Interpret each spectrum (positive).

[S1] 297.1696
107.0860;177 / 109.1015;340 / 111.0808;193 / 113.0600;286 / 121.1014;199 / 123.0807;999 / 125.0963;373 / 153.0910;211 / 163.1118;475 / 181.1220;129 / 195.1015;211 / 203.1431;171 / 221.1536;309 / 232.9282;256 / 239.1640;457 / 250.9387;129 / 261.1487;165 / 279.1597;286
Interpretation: The ion is C16H25O5+. It comes off at 9.0 min.
Peak assignments: 107.0860 C8H11+; 109.1015 C8H13+; 111.0808 C7H11O+; 113.0600 C6H9O2+; 125.0963 C8H13O+; 153.0910 C9H13O2+; 163.1118 C11H15O+; 181.1220 C11H17O2+; 195.1015 C11H15O3+; 203.1431 C14H19O+ (C2H6O4 lost); 221.1536 C14H21O2+ (C2H4O3 lost); 239.1640 C14H23O3+ (C2H2O2 lost); 261.1487 C16H21O3+ (2 H2O lost); 279.1597 C16H23O4+ (H2O lost)

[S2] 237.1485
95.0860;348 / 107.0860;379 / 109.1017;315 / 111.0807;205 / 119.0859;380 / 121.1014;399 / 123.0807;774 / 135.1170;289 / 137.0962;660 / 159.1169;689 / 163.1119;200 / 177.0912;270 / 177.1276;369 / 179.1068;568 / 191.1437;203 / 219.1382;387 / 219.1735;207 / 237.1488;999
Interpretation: The ion is C14H21O3+. It comes off at 9.0 min.
Peak assignments: 95.0860 C7H11+; 107.0860 C8H11+; 109.1017 C8H13+; 111.0807 C7H11O+; 119.0859 C9H11+; 135.1170 C10H15+; 159.1169 C12H15+ (C2H6O3 lost); 163.1119 C11H15O+ (C3H6O2 lost); 177.0912 C11H13O2+ (C3H8O lost); 177.1276 C12H17O+ (C2H4O2 lost); 179.1068 C11H15O2+ (C3H6O lost); 191.1437 C13H19O+ (CH2O2 lost); 219.1382 C14H19O2+ (H2O lost); 237.1488 precursor

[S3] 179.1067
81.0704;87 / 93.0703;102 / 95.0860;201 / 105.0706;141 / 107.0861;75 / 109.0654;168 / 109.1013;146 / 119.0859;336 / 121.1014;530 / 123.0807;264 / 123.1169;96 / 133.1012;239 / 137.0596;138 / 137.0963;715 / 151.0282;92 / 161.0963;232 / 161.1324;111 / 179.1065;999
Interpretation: The ion is C11H15O2+. Likely class: Organooxygen compounds. It comes off at 9.0 min.
Peak assignments: 81.0704 C6H9+ (C5H6O2 lost); 93.0703 C7H9+ (C4H6O2 lost); 95.0860 C7H11+ (C4H4O2 lost); 105.0706 C8H9+ (C3H6O2 lost); 107.0861 C8H11+ (C3H4O2 lost); 109.0654 C7H9O+ (C4H6O lost); 109.1013 C8H13+ (C3H2O2 lost); 119.0859 C9H11+ (C2H4O2 lost); 123.1169 C9H15+ (C2O2 lost); 133.1012 C10H13+ (CH2O2 lost); 137.0596 C8H9O2+ (C3H6 lost); 161.0963 C11H13O+ (H2O lost); 179.1065 precursor

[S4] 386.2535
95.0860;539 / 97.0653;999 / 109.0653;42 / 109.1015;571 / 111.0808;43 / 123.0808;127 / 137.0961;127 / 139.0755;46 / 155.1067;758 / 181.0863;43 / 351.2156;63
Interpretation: C20H36NO6+; most likely C20H32O6 as [M+NH4]+. No structure assigned. It comes off at 9.0 min.
Peak assignments: 95.0860 C7H11+; 97.0653 C6H9O+; 109.0653 C7H9O+; 109.1015 C8H13+; 111.0808 C7H11O+; 139.0755 C8H11O2+; 155.1067 C9H15O2+; 181.0863 C10H13O3+; 351.2156 C20H31O5+ (H2O + NH3 lost)

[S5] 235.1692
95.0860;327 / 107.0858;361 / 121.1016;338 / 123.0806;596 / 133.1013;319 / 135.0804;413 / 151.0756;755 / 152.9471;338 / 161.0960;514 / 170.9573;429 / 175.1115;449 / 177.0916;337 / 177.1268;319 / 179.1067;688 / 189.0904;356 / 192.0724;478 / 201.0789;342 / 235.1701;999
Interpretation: The ion is C15H23O2+. It comes off at 9.0 min.
Peak assignments: 95.0860 C7H11+; 107.0858 C8H11+; 133.1013 C10H13+; 135.0804 C9H11O+; 151.0756 C9H11O2+ (C6H12 lost); 161.0960 C11H13O+ (C4H10O lost); 175.1115 C12H15O+ (C3H8O lost); 177.0916 C11H13O2+ (C4H10 lost); 179.1067 C11H15O2+ (C4H8 lost); 235.1701 precursor

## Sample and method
MS platform: Q Exactive
Study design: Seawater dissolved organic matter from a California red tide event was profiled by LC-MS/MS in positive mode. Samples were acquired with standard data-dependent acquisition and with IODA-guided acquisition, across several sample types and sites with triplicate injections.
Sample: method: IODA acquisition, positive mode; run type: blank
Title: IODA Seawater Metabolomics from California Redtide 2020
